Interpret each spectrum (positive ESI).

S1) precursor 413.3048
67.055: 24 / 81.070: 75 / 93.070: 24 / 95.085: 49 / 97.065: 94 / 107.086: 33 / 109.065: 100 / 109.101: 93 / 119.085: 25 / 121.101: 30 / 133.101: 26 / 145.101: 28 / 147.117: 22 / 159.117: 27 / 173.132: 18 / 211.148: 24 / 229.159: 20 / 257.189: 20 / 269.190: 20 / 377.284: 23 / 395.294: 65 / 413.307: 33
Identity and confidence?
Likely formula C27H40O3 ([M+H]+, ion C27H41O3+). Retention 5.2 min.
Fragment ions: 413.307: C27H41O3+ precursor; 395.294: C27H39O2+ (loss of H2O); 377.284: C27H37O+ (loss of 2 H2O); 269.190: C19H25O+; 257.189: C18H25O+; 229.159: C16H21O+; 211.148: C16H19+; 173.132: C13H17+; 159.117: C12H15+; 119.085: C9H11+; 109.101: C8H13+; 109.065: C7H9O+; 107.086: C8H11+; 97.065: C6H9O+; 95.085: C7H11+; 93.070: C7H9+; 81.070: C6H9+; 67.055: C5H7+

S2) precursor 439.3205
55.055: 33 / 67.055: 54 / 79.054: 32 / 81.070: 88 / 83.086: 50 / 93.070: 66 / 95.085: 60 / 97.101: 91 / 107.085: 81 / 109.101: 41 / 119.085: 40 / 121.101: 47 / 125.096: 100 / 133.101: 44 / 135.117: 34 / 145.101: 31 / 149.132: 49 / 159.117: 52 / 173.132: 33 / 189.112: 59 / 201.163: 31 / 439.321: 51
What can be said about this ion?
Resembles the [M+H-H2O]+ spectrum of enoxolone (CC1(C(=O)O)CCC2(C)CCC3(C)C(=CC(=O)C4C5(C)CCC(O)C(C)(C)C5CCC43C)C2C1, m/z 453.3363); the precursor differs by -CH2. That gives C29H43O3+. The formula is firmer than the structure. Retention 5.2 min.
Fragment ions: 439.321: C29H43O3+ precursor; 201.163: C15H21+; 173.132: C13H17+; 159.117: C12H15+; 149.132: C11H17+; 135.117: C10H15+; 119.085: C9H11+; 109.101: C8H13+; 107.085: C8H11+; 95.085: C7H11+; 93.070: C7H9+; 83.086: C6H11+; 81.070: C6H9+; 79.054: C6H7+; 67.055: C5H7+; 55.055: C4H7+

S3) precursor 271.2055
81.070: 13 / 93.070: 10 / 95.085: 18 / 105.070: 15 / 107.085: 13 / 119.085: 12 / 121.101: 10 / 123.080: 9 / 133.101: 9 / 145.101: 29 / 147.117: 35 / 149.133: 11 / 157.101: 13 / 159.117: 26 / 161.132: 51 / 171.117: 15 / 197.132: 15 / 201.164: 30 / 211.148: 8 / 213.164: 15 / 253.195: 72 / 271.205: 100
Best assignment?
Composition C19H27O+; not identified further. Retention 5.2 min.
Fragment ions: 271.205: C19H27O+ precursor; 253.195: C19H25+ (loss of H2O); 213.164: C16H21+ (loss of C3H6O); 211.148: C16H19+ (loss of C3H8O); 201.164: C15H21+ (loss of C4H6O); 197.132: C15H17+ (loss of C4H10O); 171.117: C13H15+; 161.132: C12H17+; 159.117: C12H15+; 157.101: C12H13+; 149.133: C11H17+; 123.080: C8H11O+; 119.085: C9H11+; 107.085: C8H11+; 105.070: C8H9+; 95.085: C7H11+; 93.070: C7H9+; 81.070: C6H9+

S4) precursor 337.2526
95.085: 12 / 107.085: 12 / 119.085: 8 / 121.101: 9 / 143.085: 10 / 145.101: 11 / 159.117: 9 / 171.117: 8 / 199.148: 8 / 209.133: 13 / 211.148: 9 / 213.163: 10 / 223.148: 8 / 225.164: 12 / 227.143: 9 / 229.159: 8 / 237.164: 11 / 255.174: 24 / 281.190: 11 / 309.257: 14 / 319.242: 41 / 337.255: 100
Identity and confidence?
No confident match or formula. Retention 5.2 min.

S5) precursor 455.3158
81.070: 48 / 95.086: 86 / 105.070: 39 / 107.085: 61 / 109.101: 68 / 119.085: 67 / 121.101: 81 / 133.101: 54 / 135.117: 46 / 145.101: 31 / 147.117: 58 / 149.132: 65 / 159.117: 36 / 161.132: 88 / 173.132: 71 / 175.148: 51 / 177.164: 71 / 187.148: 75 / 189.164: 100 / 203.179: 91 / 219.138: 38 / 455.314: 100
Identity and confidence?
Composition C29H43O4+; not identified further. Retention 5.2 min.
Fragment ions: 455.314: C29H43O4+ precursor; 219.138: C14H19O2+; 203.179: C15H23+; 189.164: C14H21+; 187.148: C14H19+; 177.164: C13H21+; 175.148: C13H19+; 173.132: C13H17+; 161.132: C12H17+; 159.117: C12H15+; 149.132: C11H17+; 135.117: C10H15+; 119.085: C9H11+; 109.101: C8H13+; 107.085: C8H11+; 105.070: C8H9+; 95.086: C7H11+; 81.070: C6H9+

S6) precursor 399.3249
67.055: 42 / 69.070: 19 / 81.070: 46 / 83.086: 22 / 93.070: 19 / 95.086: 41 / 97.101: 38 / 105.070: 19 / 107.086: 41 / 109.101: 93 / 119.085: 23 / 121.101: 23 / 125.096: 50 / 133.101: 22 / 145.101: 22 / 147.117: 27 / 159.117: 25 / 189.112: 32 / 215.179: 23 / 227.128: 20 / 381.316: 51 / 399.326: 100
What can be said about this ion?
Composition C27H43O2+; not identified further. Retention 5.3 min.
Fragment ions: 399.326: C27H43O2+ precursor; 381.316: C27H41O+ (loss of H2O); 215.179: C16H23+; 159.117: C12H15+; 125.096: C8H13O+; 119.085: C9H11+; 109.101: C8H13+; 107.086: C8H11+; 105.070: C8H9+; 97.101: C7H13+; 95.086: C7H11+; 93.070: C7H9+; 83.086: C6H11+; 81.070: C6H9+; 69.070: C5H9+; 67.055: C5H7+

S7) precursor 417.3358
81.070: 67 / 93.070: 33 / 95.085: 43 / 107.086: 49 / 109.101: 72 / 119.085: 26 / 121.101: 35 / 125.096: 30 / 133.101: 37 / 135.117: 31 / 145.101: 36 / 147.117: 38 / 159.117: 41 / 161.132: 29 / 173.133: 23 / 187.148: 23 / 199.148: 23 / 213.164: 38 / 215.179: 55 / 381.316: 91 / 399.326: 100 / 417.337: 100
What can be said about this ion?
Composition C27H45O3+; not identified further. Class: Steroids and steroid derivatives. Retention 5.3 min.
Fragment ions: 417.337: C27H45O3+ precursor; 399.326: C27H43O2+ (loss of H2O); 381.316: C27H41O+ (loss of 2 H2O); 215.179: C16H23+; 213.164: C16H21+; 199.148: C15H19+; 187.148: C14H19+; 173.133: C13H17+; 161.132: C12H17+; 159.117: C12H15+; 135.117: C10H15+; 125.096: C8H13O+; 119.085: C9H11+; 109.101: C8H13+; 107.086: C8H11+; 95.085: C7H11+; 93.070: C7H9+; 81.070: C6H9+

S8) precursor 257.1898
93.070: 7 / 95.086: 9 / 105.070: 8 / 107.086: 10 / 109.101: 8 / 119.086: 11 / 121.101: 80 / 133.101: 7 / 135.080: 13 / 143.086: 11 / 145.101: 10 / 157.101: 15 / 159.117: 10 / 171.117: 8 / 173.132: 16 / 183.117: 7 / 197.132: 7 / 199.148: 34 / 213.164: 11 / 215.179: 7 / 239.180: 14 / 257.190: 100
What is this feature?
Composition C18H25O+; not identified further. Class: Prenol lipids. Retention 5.3 min.
Fragment ions: 257.190: C18H25O+ precursor; 239.180: C18H23+ (loss of H2O); 215.179: C16H23+ (loss of C2H2O); 213.164: C16H21+ (loss of C2H4O); 199.148: C15H19+ (loss of C3H6O); 197.132: C15H17+ (loss of C3H8O); 183.117: C14H15+ (loss of C4H10O); 173.132: C13H17+ (loss of C5H8O); 171.117: C13H15+ (loss of C5H10O); 159.117: C12H15+ (loss of C6H10O); 157.101: C12H13+; 143.086: C11H11+; 135.080: C9H11O+; 119.086: C9H11+; 109.101: C8H13+; 107.086: C8H11+; 105.070: C8H9+; 95.086: C7H11+; 93.070: C7H9+

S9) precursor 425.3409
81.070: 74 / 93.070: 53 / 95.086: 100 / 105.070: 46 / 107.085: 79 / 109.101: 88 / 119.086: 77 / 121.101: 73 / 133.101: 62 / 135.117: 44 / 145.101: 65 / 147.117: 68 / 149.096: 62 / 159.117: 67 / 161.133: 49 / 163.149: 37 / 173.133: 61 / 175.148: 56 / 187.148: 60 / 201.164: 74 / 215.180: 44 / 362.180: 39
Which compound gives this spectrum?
No confident match or formula. Retention 5.3 min.

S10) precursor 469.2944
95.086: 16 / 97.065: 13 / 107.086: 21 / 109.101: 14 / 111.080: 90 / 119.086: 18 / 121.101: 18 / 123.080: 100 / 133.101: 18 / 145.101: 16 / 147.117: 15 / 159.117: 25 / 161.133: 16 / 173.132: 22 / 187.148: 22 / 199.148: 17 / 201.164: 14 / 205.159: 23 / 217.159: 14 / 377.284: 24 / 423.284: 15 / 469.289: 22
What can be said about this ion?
Composition C29H41O5+; not identified further. Retention 5.3 min.
Fragment ions: 377.284: C27H37O+ (loss of C2H4O4); 217.159: C15H21O+; 205.159: C14H21O+; 201.164: C15H21+; 199.148: C15H19+; 187.148: C14H19+; 173.132: C13H17+; 161.133: C12H17+; 159.117: C12H15+; 123.080: C8H11O+; 119.086: C9H11+; 111.080: C7H11O+; 109.101: C8H13+; 107.086: C8H11+; 97.065: C6H9O+; 95.086: C7H11+

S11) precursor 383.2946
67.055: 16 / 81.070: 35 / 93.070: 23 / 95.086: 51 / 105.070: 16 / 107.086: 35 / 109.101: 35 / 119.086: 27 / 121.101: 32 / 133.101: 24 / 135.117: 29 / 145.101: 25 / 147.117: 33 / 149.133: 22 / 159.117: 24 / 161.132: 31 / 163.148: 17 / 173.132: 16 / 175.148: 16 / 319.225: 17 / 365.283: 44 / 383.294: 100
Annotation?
Composition C26H39O2+; not identified further. Retention 5.3 min.
Fragment ions: 383.294: C26H39O2+ precursor; 365.283: C26H37O+ (loss of H2O); 175.148: C13H19+; 173.132: C13H17+; 163.148: C12H19+; 161.132: C12H17+; 159.117: C12H15+; 149.133: C11H17+; 135.117: C10H15+; 119.086: C9H11+; 109.101: C8H13+; 107.086: C8H11+; 105.070: C8H9+; 95.086: C7H11+; 93.070: C7H9+; 81.070: C6H9+; 67.055: C5H7+

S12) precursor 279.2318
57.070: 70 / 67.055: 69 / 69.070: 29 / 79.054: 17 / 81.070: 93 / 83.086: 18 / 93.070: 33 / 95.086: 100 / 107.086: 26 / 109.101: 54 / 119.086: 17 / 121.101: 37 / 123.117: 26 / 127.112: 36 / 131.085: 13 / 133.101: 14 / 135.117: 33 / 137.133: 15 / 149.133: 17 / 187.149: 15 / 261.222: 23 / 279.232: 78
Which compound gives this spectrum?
Composition C18H31O2+; not identified further. Class: Fatty Acyls. Retention 5.3 min.
Fragment ions: 279.232: C18H31O2+ precursor; 261.222: C18H29O+ (loss of H2O); 149.133: C11H17+; 137.133: C10H17+; 135.117: C10H15+; 131.085: C10H11+; 127.112: C8H15O+; 123.117: C9H15+; 119.086: C9H11+; 109.101: C8H13+; 107.086: C8H11+; 95.086: C7H11+; 93.070: C7H9+; 83.086: C6H11+; 81.070: C6H9+; 79.054: C6H7+; 69.070: C5H9+; 67.055: C5H7+; 57.070: C4H9+

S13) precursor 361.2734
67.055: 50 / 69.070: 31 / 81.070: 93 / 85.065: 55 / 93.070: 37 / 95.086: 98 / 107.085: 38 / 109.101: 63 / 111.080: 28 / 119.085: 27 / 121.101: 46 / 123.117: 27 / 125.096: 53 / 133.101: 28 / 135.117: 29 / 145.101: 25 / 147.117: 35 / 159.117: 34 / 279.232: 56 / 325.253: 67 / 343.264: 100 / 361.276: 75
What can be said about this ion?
Composition C23H37O3+; not identified further. Retention 5.3 min.
Fragment ions: 361.276: C23H37O3+ precursor; 343.264: C23H35O2+ (loss of H2O); 325.253: C23H33O+ (loss of 2 H2O); 279.232: C18H31O2+ (loss of C5H6O); 159.117: C12H15+; 135.117: C10H15+; 125.096: C8H13O+; 123.117: C9H15+; 119.085: C9H11+; 111.080: C7H11O+; 109.101: C8H13+; 107.085: C8H11+; 95.086: C7H11+; 93.070: C7H9+; 85.065: C5H9O+; 81.070: C6H9+; 69.070: C5H9+; 67.055: C5H7+

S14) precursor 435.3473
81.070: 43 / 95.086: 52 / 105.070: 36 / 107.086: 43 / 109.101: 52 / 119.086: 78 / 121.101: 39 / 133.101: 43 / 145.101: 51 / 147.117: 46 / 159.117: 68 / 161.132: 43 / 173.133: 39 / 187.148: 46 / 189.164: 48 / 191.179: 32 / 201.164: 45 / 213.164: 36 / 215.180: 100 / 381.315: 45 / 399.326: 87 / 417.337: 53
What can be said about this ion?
Composition C27H47O4+; not identified further. Class: Steroids and steroid derivatives. Retention 5.3 min.
Fragment ions: 417.337: C27H45O3+ (loss of H2O); 399.326: C27H43O2+ (loss of 2 H2O); 381.315: C27H41O+ (loss of 3 H2O); 215.180: C16H23+; 213.164: C16H21+; 201.164: C15H21+; 191.179: C14H23+; 189.164: C14H21+; 187.148: C14H19+; 173.133: C13H17+; 161.132: C12H17+; 159.117: C12H15+; 119.086: C9H11+; 109.101: C8H13+; 107.086: C8H11+; 105.070: C8H9+; 95.086: C7H11+; 81.070: C6H9+

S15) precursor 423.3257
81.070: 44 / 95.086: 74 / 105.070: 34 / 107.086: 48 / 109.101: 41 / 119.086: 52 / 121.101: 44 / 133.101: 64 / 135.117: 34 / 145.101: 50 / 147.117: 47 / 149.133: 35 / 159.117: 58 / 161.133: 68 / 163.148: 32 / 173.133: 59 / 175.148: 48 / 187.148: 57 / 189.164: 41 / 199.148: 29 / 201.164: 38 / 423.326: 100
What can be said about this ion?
Composition C29H43O2+; not identified further. Retention 5.4 min.
Fragment ions: 423.326: C29H43O2+ precursor; 201.164: C15H21+; 199.148: C15H19+; 189.164: C14H21+; 187.148: C14H19+; 175.148: C13H19+; 173.133: C13H17+; 163.148: C12H19+; 161.133: C12H17+; 159.117: C12H15+; 149.133: C11H17+; 135.117: C10H15+; 119.086: C9H11+; 109.101: C8H13+; 107.086: C8H11+; 105.070: C8H9+; 95.086: C7H11+; 81.070: C6H9+

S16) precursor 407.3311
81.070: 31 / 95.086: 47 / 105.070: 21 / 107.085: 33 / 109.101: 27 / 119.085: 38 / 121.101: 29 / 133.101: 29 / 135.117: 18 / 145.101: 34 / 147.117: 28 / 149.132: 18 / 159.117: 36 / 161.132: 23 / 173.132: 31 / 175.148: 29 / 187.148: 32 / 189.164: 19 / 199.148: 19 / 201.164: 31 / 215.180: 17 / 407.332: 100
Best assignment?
Composition C29H43O+; not identified further. Retention 5.4 min.
Fragment ions: 407.332: C29H43O+ precursor; 215.180: C16H23+; 201.164: C15H21+; 199.148: C15H19+; 189.164: C14H21+; 187.148: C14H19+; 175.148: C13H19+; 173.132: C13H17+; 161.132: C12H17+; 159.117: C12H15+; 149.132: C11H17+; 135.117: C10H15+; 119.085: C9H11+; 109.101: C8H13+; 107.085: C8H11+; 105.070: C8H9+; 95.086: C7H11+; 81.070: C6H9+

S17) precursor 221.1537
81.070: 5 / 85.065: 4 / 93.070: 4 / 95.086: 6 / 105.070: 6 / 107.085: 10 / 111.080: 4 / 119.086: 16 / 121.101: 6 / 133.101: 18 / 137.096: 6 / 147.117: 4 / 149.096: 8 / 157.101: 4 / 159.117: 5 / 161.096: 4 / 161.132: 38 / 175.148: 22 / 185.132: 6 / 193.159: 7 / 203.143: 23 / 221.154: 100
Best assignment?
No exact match. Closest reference: Walleminone, C=C1CC(O)C(O)C(C)C(=O)CC2C1CC2(C)C ([M+H-H2O]+ 235.1693), shifted by -14.0157 (-CH2). That gives C14H21O2+. Treat the relationship as a lead only. Retention 5.4 min.
Fragment ions: 221.154: C14H21O2+ precursor; 203.143: C14H19O+ (loss of H2O); 185.132: C14H17+ (loss of 2 H2O); 175.148: C13H19+ (loss of CH2O2); 161.132: C12H17+ (loss of C2H4O2); 161.096: C11H13O+ (loss of C3H8O); 159.117: C12H15+ (loss of C2H6O2); 157.101: C12H13+ (loss of C2H8O2); 149.096: C10H13O+ (loss of C4H8O); 137.096: C9H13O+ (loss of C5H8O); 119.086: C9H11+; 111.080: C7H11O+; 107.085: C8H11+; 105.070: C8H9+; 95.086: C7H11+; 93.070: C7H9+; 81.070: C6H9+

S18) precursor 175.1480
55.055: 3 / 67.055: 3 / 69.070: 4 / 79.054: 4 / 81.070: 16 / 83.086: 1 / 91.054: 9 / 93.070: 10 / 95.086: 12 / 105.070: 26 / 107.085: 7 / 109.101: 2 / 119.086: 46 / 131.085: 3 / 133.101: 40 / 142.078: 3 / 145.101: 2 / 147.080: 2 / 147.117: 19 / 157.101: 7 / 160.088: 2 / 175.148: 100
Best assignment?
Composition C13H19+; not identified further. Retention 5.4 min.
Structure candidates for C13H20O [M+H-H2O]+, most likely first: 2,5,5-trimethyl-1,3,6,7-tetrahydronaphthalen-2-ol, CC1(O)CC=C2C(=CCCC2(C)C)C1 0.12; CC1=CC2=CC(O)CC(C)(C)C2CC1 (in silico) 0.03; something else 0.85
Fragment ions: 175.148: C13H19+ precursor; 131.085: C10H11+ (loss of C3H8); 119.086: C9H11+ (loss of C4H8); 107.085: C8H11+ (loss of C5H8); 105.070: C8H9+ (loss of C5H10); 95.086: C7H11+ (loss of C6H8); 93.070: C7H9+ (loss of C6H10); 91.054: C7H7+ (loss of C6H12); 81.070: C6H9+ (loss of C7H10); 79.054: C6H7+ (loss of C7H12); 69.070: C5H9+; 67.055: C5H7+; 55.055: C4H7+

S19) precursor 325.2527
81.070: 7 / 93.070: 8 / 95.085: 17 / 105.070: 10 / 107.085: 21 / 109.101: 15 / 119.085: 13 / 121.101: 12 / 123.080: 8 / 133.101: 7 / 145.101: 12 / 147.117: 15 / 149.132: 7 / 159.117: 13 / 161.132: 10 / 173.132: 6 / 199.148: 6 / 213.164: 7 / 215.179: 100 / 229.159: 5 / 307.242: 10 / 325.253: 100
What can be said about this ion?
Composition C23H33O+; not identified further. Retention 5.4 min.
Fragment ions: 325.253: C23H33O+ precursor; 307.242: C23H31+ (loss of H2O); 229.159: C16H21O+ (loss of C7H12); 215.179: C16H23+; 213.164: C16H21+; 199.148: C15H19+; 173.132: C13H17+; 161.132: C12H17+; 159.117: C12H15+; 149.132: C11H17+; 123.080: C8H11O+; 119.085: C9H11+; 109.101: C8H13+; 107.085: C8H11+; 105.070: C8H9+; 95.085: C7H11+; 93.070: C7H9+; 81.070: C6H9+

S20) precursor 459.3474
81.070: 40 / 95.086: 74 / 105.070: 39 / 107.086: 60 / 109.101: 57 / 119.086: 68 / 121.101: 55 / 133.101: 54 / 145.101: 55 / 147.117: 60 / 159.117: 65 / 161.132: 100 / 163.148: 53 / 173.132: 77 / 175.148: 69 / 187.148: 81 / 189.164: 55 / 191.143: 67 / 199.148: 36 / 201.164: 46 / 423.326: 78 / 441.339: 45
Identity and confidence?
Composition C29H47O4+; not identified further. Retention 5.4 min.
Fragment ions: 423.326: C29H43O2+ (loss of 2 H2O); 201.164: C15H21+; 199.148: C15H19+; 191.143: C13H19O+; 189.164: C14H21+; 187.148: C14H19+; 175.148: C13H19+; 173.132: C13H17+; 163.148: C12H19+; 161.132: C12H17+; 159.117: C12H15+; 119.086: C9H11+; 109.101: C8H13+; 107.086: C8H11+; 105.070: C8H9+; 95.086: C7H11+; 81.070: C6H9+

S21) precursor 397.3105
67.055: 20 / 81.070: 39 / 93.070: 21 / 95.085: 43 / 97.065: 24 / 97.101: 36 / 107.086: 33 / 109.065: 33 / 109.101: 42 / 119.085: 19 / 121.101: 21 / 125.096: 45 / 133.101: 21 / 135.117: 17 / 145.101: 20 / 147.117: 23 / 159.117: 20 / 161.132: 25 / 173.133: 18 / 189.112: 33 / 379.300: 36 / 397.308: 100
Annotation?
Composition C27H41O2+; not identified further. Retention 5.4 min.
Fragment ions: 397.308: C27H41O2+ precursor; 379.300: C27H39O+ (loss of H2O); 173.133: C13H17+; 161.132: C12H17+; 159.117: C12H15+; 135.117: C10H15+; 125.096: C8H13O+; 119.085: C9H11+; 109.101: C8H13+; 109.065: C7H9O+; 107.086: C8H11+; 97.101: C7H13+; 97.065: C6H9O+; 95.085: C7H11+; 93.070: C7H9+; 81.070: C6H9+; 67.055: C5H7+

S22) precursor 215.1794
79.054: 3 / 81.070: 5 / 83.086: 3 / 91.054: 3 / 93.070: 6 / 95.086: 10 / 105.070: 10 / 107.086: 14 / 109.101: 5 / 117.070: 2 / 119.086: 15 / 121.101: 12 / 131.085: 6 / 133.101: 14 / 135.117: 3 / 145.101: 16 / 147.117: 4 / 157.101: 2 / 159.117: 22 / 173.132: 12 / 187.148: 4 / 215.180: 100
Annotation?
Composition C16H23+; not identified further. Retention 5.4 min.
Fragment ions: 215.180: C16H23+ precursor; 187.148: C14H19+ (loss of C2H4); 173.132: C13H17+ (loss of C3H6); 159.117: C12H15+ (loss of C4H8); 157.101: C12H13+ (loss of C4H10); 135.117: C10H15+ (loss of C6H8); 131.085: C10H11+ (loss of C6H12); 119.086: C9H11+ (loss of C7H12); 117.070: C9H9+ (loss of C7H14); 109.101: C8H13+; 107.086: C8H11+; 105.070: C8H9+; 95.086: C7H11+; 93.070: C7H9+; 91.054: C7H7+; 83.086: C6H11+; 81.070: C6H9+; 79.054: C6H7+

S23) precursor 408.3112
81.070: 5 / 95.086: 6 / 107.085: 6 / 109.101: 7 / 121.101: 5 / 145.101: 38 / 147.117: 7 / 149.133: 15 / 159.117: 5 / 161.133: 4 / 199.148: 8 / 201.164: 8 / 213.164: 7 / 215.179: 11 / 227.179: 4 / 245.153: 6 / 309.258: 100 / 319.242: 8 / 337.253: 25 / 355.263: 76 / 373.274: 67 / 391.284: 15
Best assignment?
[M+NH4]+ of C24H38O4. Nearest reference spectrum 12-Ketolithocholic acid, O=C1CC2C(CCC3CC(O)CCC32C)C2CCC(C(C)CCC(=O)O)C12C; the fit is partial, so an isomer is as likely. Retention 5.4 min.
Fragment ions: 391.284: C24H39O4+ (loss of NH3); 373.274: C24H37O3+ (loss of H2O + NH3); 355.263: C24H35O2+ (loss of 2 H2O + NH3); 337.253: C24H33O+ (loss of H9NO3); 309.258: C23H33+ (loss of CH9NO4); 215.179: C16H23+; 213.164: C16H21+; 201.164: C15H21+; 199.148: C15H19+; 161.133: C12H17+; 159.117: C12H15+; 149.133: C11H17+; 109.101: C8H13+; 107.085: C8H11+; 95.086: C7H11+; 81.070: C6H9+

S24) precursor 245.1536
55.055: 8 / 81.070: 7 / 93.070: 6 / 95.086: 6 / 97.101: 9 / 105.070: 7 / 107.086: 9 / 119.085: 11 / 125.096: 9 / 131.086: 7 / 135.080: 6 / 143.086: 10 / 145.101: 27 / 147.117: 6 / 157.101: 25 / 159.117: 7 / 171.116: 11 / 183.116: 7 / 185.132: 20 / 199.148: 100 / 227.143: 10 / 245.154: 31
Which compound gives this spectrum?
Likely formula C16H20O2 ([M+H]+, ion C16H21O2+). Retention 5.5 min.
Structure candidates for C16H20O2 [M+H]+, most likely first: Fenestrel, CCC1C(c2ccccc2)=CCC(C(=O)O)C1C 0.21; something else 0.79
Fragment ions: 245.154: C16H21O2+ precursor; 227.143: C16H19O+ (loss of H2O); 199.148: C15H19+ (loss of CH2O2); 185.132: C14H17+ (loss of C2H4O2); 183.116: C14H15+ (loss of C2H6O2); 171.116: C13H15+ (loss of C3H6O2); 159.117: C12H15+ (loss of C4H6O2); 157.101: C12H13+ (loss of C4H8O2); 143.086: C11H11+; 135.080: C9H11O+; 131.086: C10H11+; 125.096: C8H13O+; 119.085: C9H11+; 107.086: C8H11+; 105.070: C8H9+; 97.101: C7H13+; 95.086: C7H11+; 93.070: C7H9+; 81.070: C6H9+; 55.055: C4H7+

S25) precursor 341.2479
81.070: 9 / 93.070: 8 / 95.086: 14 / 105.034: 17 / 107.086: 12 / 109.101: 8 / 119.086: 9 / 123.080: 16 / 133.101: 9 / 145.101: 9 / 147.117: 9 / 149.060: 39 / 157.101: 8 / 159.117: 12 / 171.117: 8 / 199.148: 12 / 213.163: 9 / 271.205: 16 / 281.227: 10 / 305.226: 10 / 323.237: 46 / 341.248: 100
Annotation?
Composition C23H33O2+; not identified further. Retention 5.5 min.
Structure candidates, most likely first: Nor-3k, 7a-COOH, CC(CC(=O)O)C1CCC2C3C(O)CC4CC(=O)CCC4(C)C3CCC12C as [M+H-2H2O]+ 0.31; CC(CC(=O)O)C1CCC2C3CC(O)C4CC(=O)CCC4(C)C3CCC12C as [M+H-2H2O]+ 0.18; C#CC1(C(C)=O)CCC2C3CCC4CC(=O)CCC4(C)C3CCC21C as [M+H]+ 0.07; CC(CC(=O)O)C1CCC2C3CCC4CC(=O)CCC4(C)C3CC(O)C12C as [M+H-2H2O]+ (in silico) 0.03; something else 0.41
Fragment ions: 341.248: C23H33O2+ precursor; 323.237: C23H31O+ (loss of H2O); 305.226: C23H29+ (loss of 2 H2O); 281.227: C21H29+ (loss of C2H4O2); 271.205: C19H27O+ (loss of C4H6O); 213.163: C16H21+; 199.148: C15H19+; 171.117: C13H15+; 159.117: C12H15+; 157.101: C12H13+; 149.060: C9H9O2+; 123.080: C8H11O+; 119.086: C9H11+; 109.101: C8H13+; 107.086: C8H11+; 105.034: C7H5O+; 95.086: C7H11+; 93.070: C7H9+; 81.070: C6H9+

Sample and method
Source given for the study: environmental samples
Mass spectrometer: Q Exactive
This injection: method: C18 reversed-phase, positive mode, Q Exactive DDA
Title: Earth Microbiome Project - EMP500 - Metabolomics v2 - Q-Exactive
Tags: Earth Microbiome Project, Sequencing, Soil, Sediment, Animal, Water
